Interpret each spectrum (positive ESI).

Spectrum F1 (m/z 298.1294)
+, <8% | 174.0913 [C11H12NO+]	107.0490 [C7H7O+]	134.0963 [C9H12N+]	170.0968 [C12H12N+]	146.0978	87.0323	121.0848	112.0398 [C5H6NO2+]	263.1097	217.1057	143.0838	133.0851	129.0704 [C10H9+]	168.0815 [C12H10N+]	114.0562	244.0983 [C14H14NO3+]	145.0832	186.0916	115.0539	119.0731
++, 8-33% | 262.1080 [C14H16NO4+]	156.0817 [C11H10N+]	216.1021 [C13H14NO2+]	130.0655 [C9H8N+]	131.0572	235.1164	162.0920 [C10H12NO+]	91.0543 [C7H7+]	105.0703 [C8H9+]	103.0554	198.0913 [C13H12NO+]	280.1177 [C14H18NO5+]
+++, >33% | 234.1135 [C13H16NO3+]	120.0813 [C8H10N+]	132.0814 [C9H10N+]	144.0813 [C10H10N+]
Call: Ion C14H20NO6+, likely [M+H]+ of C14H19NO6; structure open. Estimated probability 0.99. RT = 0.6 min.
Possible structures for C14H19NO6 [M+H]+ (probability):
  O=C(O)C(Cc1ccccc1)NCC1(O)OCC(O)C1O 28%
  O=CC(NC(Cc1ccccc1)C(=O)O)C(O)C(O)CO (in silico) 5%
  O=C(O)C(Cc1ccccc1)N=CC(O)C(O)C(O)CO (in silico) 3%
  none of these 64%

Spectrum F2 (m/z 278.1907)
++, 8-33% | 206.1071	193.1006 [C15H13+]	115.0553 [C9H7+]	149.0236	234.9509	234.1361	190.0775 [C15H10+•]	84.0815 [C5H10N+]	217.1016	252.9655	118.0762	163.1238	231.1175	120.0823	198.9330	216.9405	172.0745	189.0697	235.9558	156.0896
+++, >33% | 218.1103 [C17H14+•]	233.1330 [C18H17+]	191.0854 [C15H11+]	205.1011 [C16H13+]	204.0922	178.0787 [C14H10+•]	105.0701 [C8H9+]	117.0706 [C9H9+]	179.0867 [C14H11+]	192.0905	155.0848 [C12H11+]	203.0870	278.1917 [C20H24N+ precursor]	219.1118	129.0703 [C10H9+]	91.0555
Call: Composition C20H24N+; not identified further. Class: Dibenzocycloheptenes. Estimated probability 1.00. RT = 0.8 min

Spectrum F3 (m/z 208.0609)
+, <8% | 194.9875	145.0482	149.0989	91.0563	192.1045	138.0903	129.0598	89.0418	148.0397 [C8H6NO2+]	175.0181	103.0536 [C8H7+]	104.9966	116.0319	158.9917	165.0212	164.0661	119.0666	138.9634	169.0317	133.0517	155.9781	206.1495	113.9725	145.0870	156.9778	178.0836	192.9995
++, 8-33% | 144.0444 [C9H6NO+]	134.0602 [C8H8NO+]	163.0587	106.0653 [C7H8N+]	174.9846	107.0504	178.9507
+++, >33% | 162.0556 [C9H8NO2+]	116.0490 [C8H6N+]
Call: Composition C10H10NO4+; not identified further. Estimated probability 0.98. RT = 1.5 min.
Possible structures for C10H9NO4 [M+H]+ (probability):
  JS-1, O=C(O)C1Cc2cc(O)c(O)cc2C=N1 14%
  2-methyl-5,6-dioxo-1,3-dihydroindole-2-carboxylic acid, CC1(C(=O)O)CC2=CC(=O)C(=O)C=C2N1 4%
  none of these 82%

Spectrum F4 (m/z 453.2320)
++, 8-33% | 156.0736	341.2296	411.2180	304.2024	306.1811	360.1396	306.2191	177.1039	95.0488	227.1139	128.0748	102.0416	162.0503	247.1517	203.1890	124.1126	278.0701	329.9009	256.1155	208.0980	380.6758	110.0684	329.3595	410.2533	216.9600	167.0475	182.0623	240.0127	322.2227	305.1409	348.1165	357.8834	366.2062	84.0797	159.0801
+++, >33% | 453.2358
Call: No annotation. RT = 2.3 min

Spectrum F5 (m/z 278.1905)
+, <8% | 236.9599	216.9416	149.0251	216.0942	153.0688	168.0936	232.1021
++, 8-33% | 204.0939 [C16H12+•]	203.0863	234.9522	155.0866 [C12H11+]	278.1907 [C20H24N+ precursor]	193.1001	129.0714	103.0551 [C8H7+]	115.0554	217.1010	231.1213	219.1103	206.1069	118.0709	190.0757	234.1365	180.0874	141.0714	188.0748
+++, >33% | 191.0860 [C15H11+]	218.1097 [C17H14+•]	233.1324 [C18H17+]	205.1011 [C16H13+]	105.0707 [C8H9+]	117.0703 [C9H9+]	179.0862 [C14H11+]	178.0802	91.0554	192.0925 [C15H12+•]
Call: Composition C20H24N+; not identified further. Estimated probability 1.00. RT = 2.4 min

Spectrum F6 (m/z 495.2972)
+, <8% | 350.1748 [C22H24NO3+]	100.0764 [C5H10NO+]	253.0864 [C16H13O3+]	129.1386 [C7H17N2+]	479.2733	271.0966 [C16H15O4+]	213.0915 [C14H13O2+]	229.2032 [C11H25N4O+]	453.2570	324.1593 [C20H22NO3+]	171.1500 [C9H19N2O+]	422.2160	351.1794	84.0812 [C5H10N+]	98.0974 [C6H12N+]	169.1340 [C9H17N2O+]	368.1870 [C22H26NO4+]	113.0722	438.2368	226.0953	212.1754 [C11H22N3O+]	367.2005 [C22H27N2O3+]	423.2244	468.2757	110.0962 [C7H12N+]	255.1012 [C16H15O3+]	369.1845 [C26H25O2+]
++, 8-33% | 466.2698 [C27H36N3O4+]	155.1190 [C8H15N2O+]	112.1125 [C7H14N+]	478.2712 [C28H36N3O4+]	421.2127 [C25H29N2O4+]	225.0918 [C15H13O2+]	452.2546 [C26H34N3O4+]	467.2736
+++, >33% | 495.2969 [C28H39N4O4+ precursor]
Call: Ion C28H39N4O4+, likely [M+H]+ of C28H38N4O4; structure open. Estimated probability 0.96. RT = 2.8 min.
Possible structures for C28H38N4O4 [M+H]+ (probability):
  O=C1CC2NCCCNCCCCN(CCCN1)C(=O)CCc1ccc(O)c(c1)Oc1ccc2cc1 (in silico) 18%
  none of these 82%

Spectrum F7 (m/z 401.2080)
+, <8% | 124.0487	401.2070 [C22H29N2O5+ precursor]	254.1564	238.1624	137.0600	159.0925	108.0532	166.0839	166.0596	238.1317	178.0874	239.1668	130.0661
++, 8-33% | 165.0549 [C9H9O3+]	221.1375	237.1313	149.0603 [C9H9O2+]
+++, >33% | 220.1338 [C13H18NO2+]	236.1291 [C13H18NO3+]	253.1554 [C13H21N2O3+]	237.1606 [C13H21N2O2+]	123.0448 [C7H7O2+]	107.0498 [C7H7O+]
Call: Ion C22H29N2O5+, likely [M+H]+ of C22H28N2O5; structure open. Estimated probability 0.98. RT = 3.3 min.
Possible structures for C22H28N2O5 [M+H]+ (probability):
  O=C(CCc1ccc(O)cc1)NCCCCNC(=O)CCc1ccc(O)c(O)c1 (in silico) 22%
  none of these 78%

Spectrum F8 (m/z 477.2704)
+, <8% | 101.0723	121.0845	216.1429	142.1222 [C8H16NO+]	264.1420	86.0969	143.1185	221.1649	169.1359	117.0753	126.1273	130.0851
++, 8-33% | 116.0712 [C5H10NO2+]	263.1386 [C14H19N2O3+]	215.1395 [C10H19N2O3+]	188.1478
+++, >33% | 187.1448 [C9H19N2O2+]	120.0813 [C8H10N+]
Call: Ion C24H37N4O6+, likely [M+H]+ of C24H36N4O6; structure open. Estimated probability 0.97. RT = 3.4 min.
Possible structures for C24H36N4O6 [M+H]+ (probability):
  CCC(C)C(NC(=O)C(N)C(C)O)C(=O)NC(Cc1ccccc1)C(=O)N1CCCC1C(=O)O (in silico) 13%
  CC(C)CC(NC(=O)C(N)C(C)O)C(=O)NC(Cc1ccccc1)C(=O)N1CCCC1C(=O)O (in silico) 8%
  none of these 79%

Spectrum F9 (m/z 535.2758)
+, <8% | 227.1409	213.1212	103.0535 [C8H7+]	86.0602 [C4H8NO+]	201.1189	281.1506 [C14H21N2O4+]	206.1173 [C12H16NO2+]	136.0755 [C8H10NO+]	174.1081	278.1875 [C15H24N3O2+]	91.0563	134.0646	169.1004	84.0833	217.1561 [C10H21N2O3+]	197.1647 [C11H21N2O+]	327.1514 [C10H23N4O8+]
++, 8-33% | 253.1541 [C13H21N2O3+]	243.1693 [C12H23N2O3+]	264.1439	246.1528	274.1472	130.0859 [C6H12NO2+]	112.0760 [C6H10NO+]	226.1633	271.1626 [C8H23N4O6+]	121.0825	165.1028 [C9H13N2O+]	86.0979
+++, >33% | 245.1498 [C11H21N2O4+]	132.0657 [C5H10NO3+]	116.0711 [C5H10NO2+]	263.1397 [C14H19N2O3+]	120.0810 [C8H10N+]	225.1602 [C12H21N2O2+]	273.1432
Call: Ion C26H39N4O8+, likely [M+H]+ of C26H38N4O8; structure open. Class: Polypeptides. Estimated probability 0.90. RT = 3.5 min

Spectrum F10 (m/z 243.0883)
+, <8% | 171.0767	146.0794	180.0454	217.0803	129.0643	223.9256	131.0673	197.0807	142.0548	154.0806	168.1001	138.9843	199.0696	84.0823	203.0927	49.0278	91.0576	148.0304	158.0481	133.0493	172.0172	226.0568	177.1470
++, 8-33% | 145.0777	130.0650 [C9H8N+]	103.0544 [C8H7+]	118.0663	128.0493	200.0820 [C11H10N3O+]	173.0935	157.0638
+++, >33% | 172.0873 [C10H10N3+]	198.0670 [C11H8N3O+]	243.0882 [C12H11N4O2+ precursor]	216.0766 [C11H10N3O2+]	170.0727
Call: Tentative: lumichrome (C12H10N4O2, [M+H]+), Cc1cc2nc3nc(O)nc(O)c3nc2cc1C, or a close isomer. RT = 3.5 min

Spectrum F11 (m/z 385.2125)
++, 8-33% | 157.1003	181.1070	110.0705	116.0722	120.0808 [C8H10N+]	221.1365	136.0773	268.0782	124.0726	383.1961	297.1096	179.0794	325.1067	86.0960 [C5H12N+]	226.1323 [C11H18N2O3+•]	217.0818	210.1304	167.0948	173.1009	247.1130	149.1354	103.0522	162.0566	206.0974 [C15H12N+]	355.1919	265.0851	149.0599 [C9H9O2+]	264.0999	134.0224	254.0827 [C15H12NO3+]	170.1658
+++, >33% | 220.1330 [C13H18NO2+]	180.1020 [C10H14NO2+]	107.0499 [C7H7O+]	283.0945	237.1598 [C13H21N2O2+]
Call: Composition C22H29N2O4+; not identified further. Estimated probability 0.92. RT = 3.6 min

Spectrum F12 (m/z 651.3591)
++, 8-33% | 282.1349 [C14H20NO5+]	452.2534 [C23H36N2O7+•]	342.1900	116.0719	518.2859 [C27H40N3O7+]	212.1318 [C14H16N2+•]	246.1133 [C14H16NO3+]	198.0941	159.0919 [C10H11N2+]	423.2146 [C21H31N2O7+]	261.1561 [C10H21N4O4+]	351.1686	233.1632	312.1778	230.1344	173.1290 [C8H17N2O2+]	441.2556	519.2839	567.3091	378.2054 [C21H30O6+•]	283.1317	370.1836	156.0751
+++, >33% | 264.1245 [C14H18NO4+]	359.1984 [C20H27N2O4+]	387.1915 [C21H27N2O5+]	341.1847 [C20H25N2O3+]	311.1754 [C19H23N2O2+]	369.1801 [C21H25N2O4+]	405.2011 [C21H29N2O6+]	339.1692 [C20H23N2O3+]	229.1549 [C11H21N2O3+]	500.2753 [C27H38N3O6+]	377.2076 [C20H29N2O5+]	360.1968 [C12H30N3O9+]	482.2649
Call: Ion C32H51N4O10+, likely [M+H]+ of C32H50N4O10; structure open. Estimated probability 0.91. RT = 3.8 min.
Possible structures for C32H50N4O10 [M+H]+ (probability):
  CC(C)CC(NC(=O)C(Cc1ccccc1)NCC(=O)C(O)C(O)C(O)CO)C(=O)NC(CC(C)C)C(=O)N1CCCC1C(=O)O (in silico) 18%
  none of these 82%

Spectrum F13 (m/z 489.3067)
+, <8% | 262.1622	121.0858	130.0655 [C9H8N+]	230.1563	175.1189 [C6H15N4O2+]	93.0725	300.0711	259.1021	158.0963	114.0923	191.1041	235.1682	245.0963	209.0942	248.0932	289.2032	206.0182	136.0796	183.1125	258.1952	104.0718	182.0150	255.2044	183.1511	221.0952	389.0840	264.1076	281.1894	210.0918
++, 8-33% | 229.1573 [C14H19N3+•]	86.0962 [C5H12N+]	116.0710 [C5H10NO2+]	234.1697
+++, >33% | 233.1651 [C14H21N2O+]	120.0808 [C8H10N+]	261.1600 [C15H21N2O2+]
Call: Ion C26H41N4O5+, likely [M+H]+ of C26H40N4O5; structure open. Estimated probability 0.97. RT = 3.8 min

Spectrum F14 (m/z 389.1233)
+, <8% | 153.0564	175.0780	269.0807 [C16H13O4+]	149.0258	267.1028 [C17H15O3+]	209.0449 [C10H9O5+]
++, 8-33% | 195.0676	181.0500 [C9H9O4+]	312.0953	121.0640 [C8H9O+]	137.0601 [C8H9O2+]	328.0936 [C18H16O6+•]	150.0674 [C9H10O2+•]	253.0878 [C16H13O3+]	310.0822	283.0957 [C17H15O4+]	163.0402	268.0730 [C16H12O4+•]	285.1117 [C17H17O4+]	203.0713 [C12H11O3+]	372.1151	107.0493 [C7H7O+]	177.0187 [C9H5O4+]	325.1084 [C19H17O5+]	221.0598 [C15H9O2+]	247.0560	135.0462	356.0899	134.0355	279.0656 [C17H11O4+]	251.0684	223.0636
+++, >33% | 311.0909 [C18H15O5+]	149.0607 [C9H9O2+]	371.1109	161.0597 [C10H9O2+]
Call: Ion C20H21O8+, likely [M+H]+ of C20H20O8; structure open. Estimated probability 0.93. RT = 4.1 min

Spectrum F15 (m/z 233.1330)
+, <8% | 128.0608	116.0598	193.0994	152.0596	154.0792	231.1203	180.0829	180.9162
++, 8-33% | 192.0912	178.0776 [C14H10+•]	129.0706 [C10H9+]	202.0775	91.0555	105.0704 [C8H9+]	190.0783 [C15H10+•]	155.0864 [C12H11+]	115.0552 [C9H7+]	103.0543 [C8H7+]	219.1133	179.0845	141.0685	189.0696 [C15H9+]	216.0917	153.0703 [C12H9+]	206.1049	215.0859	118.0742	218.1418
+++, >33% | 203.0858 [C16H11+]	191.0856 [C15H11+]	218.1084 [C17H14+•]	204.0925 [C16H12+•]	233.1332 [C18H17+ precursor]	117.0703 [C9H9+]	205.1012 [C16H13+]	217.1007 [C17H13+]
Call: Composition C18H17+; not identified further. Estimated probability 1.00. RT = 4.6 min

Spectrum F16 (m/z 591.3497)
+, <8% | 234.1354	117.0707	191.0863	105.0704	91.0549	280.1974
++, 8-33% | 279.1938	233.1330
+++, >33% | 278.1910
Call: No confident match or formula. RT = 4.6 min

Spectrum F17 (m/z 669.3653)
+, <8% | 234.1370	280.1970
++, 8-33% | 279.1942	233.1331 [C18H17+]
+++, >33% | 278.1915 [C20H24N+]
Call: Composition C42H50N2NaO4+; not identified further. Estimated probability 0.91. RT = 4.6 min.
Possible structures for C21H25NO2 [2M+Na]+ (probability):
  CN(C)CCCC1(OC=O)c2ccccc2CCc2ccccc21 (in silico) 15%
  none of these 85%

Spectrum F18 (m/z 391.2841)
++, 8-33% | 107.0859 [C8H11+]	207.1376 [C13H19O2+]	193.1226 [C12H17O2+]	159.1172 [C12H15+]	175.1479 [C13H19+]	373.2740 [C24H37O3+]	337.2517 [C24H33O+]	93.0698 [C7H9+]	121.1012 [C9H13+]	131.0868	149.1333 [C11H17+]	171.1151	199.1451	183.1143	109.1011 [C8H13+]	215.1793 [C16H23+]	356.2657	163.1095	175.1124 [C12H15O+]	185.1326 [C14H17+]	227.1810 [C17H23+]	95.0847 [C7H11+]	225.1646	231.1740 [C16H23O+]	259.1703 [C17H23O2+]
+++, >33% | 355.2625 [C24H35O2+]	133.1009 [C10H13+]	147.1169 [C11H15+]	161.1321 [C12H17+]	119.0862 [C9H11+]	213.1639 [C16H21+]	145.1021 [C11H13+]	105.0698 [C8H9+]	211.1478 [C16H19+]	261.1847 [C17H25O2+]	247.1688 [C16H23O2+]
Call: Ion C24H39O4+, likely [M+H]+ of C24H38O4; structure open. Estimated probability 0.77. RT = 4.7 min.
Possible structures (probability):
  CC(CCC(=O)O)C1CCC2C3CC(=O)C4CC(O)CCC4(C)C3CCC12C as [M+H]+ 16%
  3beta,7beta-Dihydroxychol-5-en-24-oic Acid, CC(CCC(=O)O)C1CCC2C3C(O)C=C4CC(O)CCC4(C)C3CCC12C as [M+H]+ 6%
  Muricholic acid, CC(CCC(=O)O)C1CCC2C3C(O)C(O)C4CC(O)CCC4(C)C3CCC12C as [M+H-H2O]+ 4%
  12alpha-hydroxy-3-oxo-5beta-cholan-24-oate, CC(CCC(=O)O)C1CCC2C3CCC4CC(=O)CCC4(C)C3CC(O)C12C as [M+H]+ 4%
  none of these 70%

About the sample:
Species: Mus musculus
Instrument: maXis
Treatment: drinking water only (control)
Method: C18 reverse phase, positive ESI LC-MS/MS
Time: day of treatment: d5
Treatment stage: Treatment
Material: feces
Keywords: Metabolomics
